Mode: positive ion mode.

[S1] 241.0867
{"m_z": [75.023,77.039,103.018,105.034,106.037,118.921,119.013,120.021,135.046,136.931,163.039,164.043,241.087], "relInt": [8.6,27.0,8.2,66.4,8.2,5.8,13.0,5.8,5.6,5.4,100.0,9.1,16.7], "annotation": ["","C6H5+ loss of C9H8O3","","C7H5O+ loss of C8H8O2","","","","","","","C9H7O3+ loss of C6H6","","precursor"]}
Call: Level 3: related to the [M+H]+ ion of 4-Hydroxybenzophenone, O=C(c1ccccc1)c1ccc(O)cc1, with +C2H2O (+42.0106 Da). (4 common, 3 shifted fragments) Formula C15H12O3, [M+H]+. The formula is firmer than the structure. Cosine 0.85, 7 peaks. Elutes at 13.9 min.

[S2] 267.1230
{"m_z": [65.038,91.054,119.049,120.057,124.112,136.053,137.059], "relInt": [4.2,26.0,100.0,13.0,4.2,4.3,4.0], "annotation": ["C5H5+","C7H7+ loss of C7H12O5","C8H7O+ loss of C6H12O4","C8H8O+•","","","C8H9O2+ loss of C6H10O3"]}
Call: Likely formula C14H18O5 ([M+H]+, ion C14H19O5+). Confidence 0.82. Elutes at 14.1 min.

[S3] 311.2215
{"m_z": [91.055,109.102,137.096,139.075,149.134,193.159,195.138,196.142,255.159], "relInt": [5.6,8.5,5.2,5.3,5.4,5.7,100.0,13.0,10.8], "annotation": ["C7H7+","C8H13+","C9H13O+ loss of C9H18O3","C8H11O2+ loss of C10H20O2","","C13H21O+ loss of C5H10O3","C12H19O2+ loss of C6H12O2","","C14H23O4+ loss of C4H8"]}
Call: Likely formula C18H30O4 ([M+H]+, ion C18H31O4+). Confidence 0.90. Elutes at 16.2 min.

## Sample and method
Organism: Pseudo-nitzschia multistriata
Mass spectrometer: Bruker Daltonics maXis series
Material: cell pellet endo-metabolites
Medium: artificial sea water
Data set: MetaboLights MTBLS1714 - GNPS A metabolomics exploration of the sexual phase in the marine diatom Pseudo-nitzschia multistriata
